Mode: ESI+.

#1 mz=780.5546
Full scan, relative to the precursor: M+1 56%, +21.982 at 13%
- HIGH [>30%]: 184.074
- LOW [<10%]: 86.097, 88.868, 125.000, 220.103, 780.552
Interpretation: phosphatidylcholine; PC 36:5; C44H78NO8P; [M+H]+. Only the total of carbons and double bonds is known. It comes off at 441 s. Energy setting: 25.
Fragment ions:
- 86.097 C5H12N+
- 184.074 C5H15NO4P+
- 780.552 precursor

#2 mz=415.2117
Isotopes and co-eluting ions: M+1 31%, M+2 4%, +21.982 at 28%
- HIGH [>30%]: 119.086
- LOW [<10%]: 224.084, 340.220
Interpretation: Composition C24H31O6+; not identified further. Estimated probability 0.92. It comes off at 444 s. Energy setting: 25.
Candidates, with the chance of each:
- Schizandrin, COc1cc2c(c(OC)c1OC)-c1c(cc(OC)c(OC)c1OC)CC(C)(O)C(C)C2 as [M+H-H2O]+ (0.30)
- Dimethyldibenzylidene sorbitol, Cc1ccc(C2OC3COC(c4ccc(C)c(C)c4)OC3C(C(O)CO)O2)cc1C as [M+H]+ (0.06)
- CCc1ccc(C2OC3COC(c4ccc(CC)cc4)OC3C(C(O)CO)O2)cc1 as [M+H]+ (0.04)
- something else (0.60)
Fragment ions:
- 119.086 C9H11+

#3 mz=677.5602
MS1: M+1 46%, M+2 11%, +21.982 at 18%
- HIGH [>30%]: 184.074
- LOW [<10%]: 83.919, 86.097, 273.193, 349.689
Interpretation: Level 3: SM 32:0;O2 | C37H77N2O6P | [M+H]+. It comes off at 444 s. Energy setting: 25.
Fragment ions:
- 184.074 C5H15NO4P+

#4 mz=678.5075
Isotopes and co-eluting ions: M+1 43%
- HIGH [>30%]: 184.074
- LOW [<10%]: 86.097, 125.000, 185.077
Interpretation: C36H73NO8P+; most likely C36H72NO8P as [M+H]+. No structure assigned. Likely class: Glycerophospholipids. Estimated probability 1.00. It comes off at 445 s. Energy setting: 25.
Fragment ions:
- 86.097 C5H12N+
- 184.074 C5H15NO4P+

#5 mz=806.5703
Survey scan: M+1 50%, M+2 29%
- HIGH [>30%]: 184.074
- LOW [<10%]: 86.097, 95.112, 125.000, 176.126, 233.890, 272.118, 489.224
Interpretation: Lipid: PC 38:6 (C46H80NO8P, [M+H]+). It comes off at 445 s. Energy setting: 25.
Fragment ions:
- 86.097 C5H12N+
- 184.074 C5H15NO4P+

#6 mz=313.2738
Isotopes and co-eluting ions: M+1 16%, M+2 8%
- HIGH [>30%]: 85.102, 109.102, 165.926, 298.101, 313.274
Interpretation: Composition C19H37O3+; not identified further. Possibly formed in the source. Estimated probability 0.96. It comes off at 445 s. Energy setting: 25.
Fragment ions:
- 85.102 C6H13+
- 109.102 C8H13+
- 313.274 precursor

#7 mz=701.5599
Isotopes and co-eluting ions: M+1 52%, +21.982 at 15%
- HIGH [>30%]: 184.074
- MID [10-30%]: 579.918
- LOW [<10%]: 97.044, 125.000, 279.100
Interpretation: sphingomyelin; SM 34:2;O2; C39H77N2O6P; [M+H]+. Sum composition; the individual chains are not resolved. It comes off at 445 s. Energy setting: 25.
Fragment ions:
- 184.074 C5H15NO4P+

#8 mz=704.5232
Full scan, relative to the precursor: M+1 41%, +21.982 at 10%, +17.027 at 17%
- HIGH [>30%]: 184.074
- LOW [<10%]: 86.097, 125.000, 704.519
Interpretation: [M+H]+ of PC 30:1, C38H74NO8P. Estimated probability 0.99. It comes off at 446 s. Energy setting: 25.
Fragment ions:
- 86.097 C5H12N+
- 184.074 C5H15NO4P+
- 704.519 precursor

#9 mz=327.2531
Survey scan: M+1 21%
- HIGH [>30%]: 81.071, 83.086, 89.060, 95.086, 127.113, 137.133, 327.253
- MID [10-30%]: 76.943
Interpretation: Composition C19H35O4+; not identified further. Estimated probability 0.99. It comes off at 448 s. Energy setting: 25.
Fragment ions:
- 81.071 C6H9+
- 83.086 C6H11+
- 95.086 C7H11+
- 127.113 C8H15O+
- 137.133 C10H17+
- 327.253 precursor

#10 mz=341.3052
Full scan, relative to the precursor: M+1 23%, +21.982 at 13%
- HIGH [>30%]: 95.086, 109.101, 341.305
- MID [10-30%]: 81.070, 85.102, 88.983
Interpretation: Composition C21H41O3+; not identified further. Estimated probability 1.00. It comes off at 449 s. Energy setting: 25.
Fragment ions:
- 81.070 C6H9+
- 85.102 C6H13+
- 95.086 C7H11+
- 109.101 C8H13+
- 341.305 precursor

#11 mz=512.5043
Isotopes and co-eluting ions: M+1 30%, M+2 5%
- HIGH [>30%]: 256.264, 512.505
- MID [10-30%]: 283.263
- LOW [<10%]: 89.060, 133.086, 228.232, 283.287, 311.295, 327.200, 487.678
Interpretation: Composition C32H66NO3+; not identified further. Estimated probability 0.99. It comes off at 449 s. Energy setting: 25.
Fragment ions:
- 228.232 C14H30NO+
- 256.264 C16H34NO+
- 311.295 C20H39O2+
- 512.505 precursor

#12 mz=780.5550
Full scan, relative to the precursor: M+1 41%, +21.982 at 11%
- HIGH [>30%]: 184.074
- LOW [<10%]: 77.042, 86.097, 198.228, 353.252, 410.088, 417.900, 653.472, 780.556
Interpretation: PC 36:5, C44H78NO8P, [M+H]+; phosphatidylcholine by its class-specific fragments. It comes off at 450 s. Energy setting: 25.
Fragment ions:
- 86.097 C5H12N+
- 184.074 C5H15NO4P+
- 780.556 precursor

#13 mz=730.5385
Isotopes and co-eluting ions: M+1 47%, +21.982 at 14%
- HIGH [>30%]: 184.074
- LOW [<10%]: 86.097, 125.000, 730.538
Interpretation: Composition C40H77NO8P+; not identified further. Likely class: Glycerophospholipids. Estimated probability 1.00. It comes off at 451 s. Energy setting: 25.
Fragment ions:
- 86.097 C5H12N+
- 184.074 C5H15NO4P+
- 730.538 precursor

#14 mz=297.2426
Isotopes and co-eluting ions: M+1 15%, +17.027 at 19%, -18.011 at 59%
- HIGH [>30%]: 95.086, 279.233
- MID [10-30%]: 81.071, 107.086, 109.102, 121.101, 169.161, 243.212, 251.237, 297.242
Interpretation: Composition C18H33O3+; not identified further. Estimated probability 1.00. It comes off at 451 s. Energy setting: 25.
Fragment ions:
- 81.071 C6H9+
- 95.086 C7H11+
- 107.086 C8H11+
- 109.102 C8H13+
- 121.101 C9H13+
- 243.212 C18H27+ (3 H2O lost)
- 279.233 C18H31O2+ (H2O lost)
- 297.242 precursor

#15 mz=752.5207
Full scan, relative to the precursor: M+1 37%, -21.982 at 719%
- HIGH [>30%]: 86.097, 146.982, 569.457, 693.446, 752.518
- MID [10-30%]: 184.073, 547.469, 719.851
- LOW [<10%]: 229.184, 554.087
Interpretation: C40H76NNaO8P+; most likely C40H76NO8P as [M+Na]+. No structure assigned. Likely class: Glycerophospholipids. Estimated probability 0.94. It comes off at 452 s. Energy setting: 25.
Fragment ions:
- 86.097 C5H12N+
- 146.982 C2H5NaO4P+
- 752.518 precursor

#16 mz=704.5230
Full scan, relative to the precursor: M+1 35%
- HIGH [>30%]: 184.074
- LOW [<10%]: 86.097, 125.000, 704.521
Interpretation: [M+H]+ of PC 30:1, C38H74NO8P. Estimated probability 0.99. It comes off at 452 s. Energy setting: 25.
Fragment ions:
- 86.097 C5H12N+
- 184.074 C5H15NO4P+
- 704.521 precursor

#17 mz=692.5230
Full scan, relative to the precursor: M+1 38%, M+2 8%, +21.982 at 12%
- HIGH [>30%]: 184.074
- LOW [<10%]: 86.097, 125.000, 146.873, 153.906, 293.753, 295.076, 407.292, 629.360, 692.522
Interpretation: [M+H]+ of PC 29:0, C37H74NO8P (rule-based lipid annotation). Sum composition; the individual chains are not resolved. It comes off at 453 s. Energy setting: 25.
Fragment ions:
- 86.097 C5H12N+
- 184.074 C5H15NO4P+
- 692.522 precursor

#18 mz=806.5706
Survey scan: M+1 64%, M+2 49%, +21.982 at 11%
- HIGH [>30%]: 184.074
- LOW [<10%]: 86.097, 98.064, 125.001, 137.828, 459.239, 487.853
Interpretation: PC 38:6, C46H80NO8P, [M+H]+; phosphatidylcholine by its class-specific fragments. Sum composition; the individual chains are not resolved. It comes off at 453 s. Energy setting: 25.
Fragment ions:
- 86.097 C5H12N+
- 184.074 C5H15NO4P+

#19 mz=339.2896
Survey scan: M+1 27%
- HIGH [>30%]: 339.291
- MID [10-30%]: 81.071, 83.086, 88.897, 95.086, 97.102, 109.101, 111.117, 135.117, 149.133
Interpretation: Composition C21H39O3+; not identified further. Likely class: Glycerolipids. Possibly formed in the source. Estimated probability 1.00. It comes off at 455 s. Energy setting: 25.
Fragment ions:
- 81.071 C6H9+
- 83.086 C6H11+
- 95.086 C7H11+
- 97.102 C7H13+
- 109.101 C8H13+
- 111.117 C8H15+
- 135.117 C10H15+
- 149.133 C11H17+
- 339.291 precursor

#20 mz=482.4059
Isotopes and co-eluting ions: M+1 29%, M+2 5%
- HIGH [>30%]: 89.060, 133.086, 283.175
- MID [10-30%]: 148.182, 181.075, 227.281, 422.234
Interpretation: C25H56NO7+; most likely C25H52O7 as [M+NH4]+. No structure assigned. Likely class: Organooxygen compounds. Estimated probability 0.95. It comes off at 455 s. Energy setting: 25.
Candidates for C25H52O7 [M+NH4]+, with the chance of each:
- CCCCCCCCCCCCCOCCOCCOCCOCCOCCOCCO (0.30)
- CCCCCCCCCCCC(C)OCCOCCOCCOCCOCCOCCO (in silico) (0.04)
- CC(C)CCCCCCCCCCOCCOCCOCCOCCOCCOCCO (0.03)
- something else (0.63)

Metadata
Organism or sample type: Homo sapiens
MS platform: Thermo Q Exactive Orbitrap
Sample metadata: blank injection
Run details: extract: methanol-chloroform lipid extraction; medium: DMEM with 10% fetal bovine serum; material: renal cancer cells; strain: RCC4; method: positive ion mode; genotype: control shRNA (shNC)
Project: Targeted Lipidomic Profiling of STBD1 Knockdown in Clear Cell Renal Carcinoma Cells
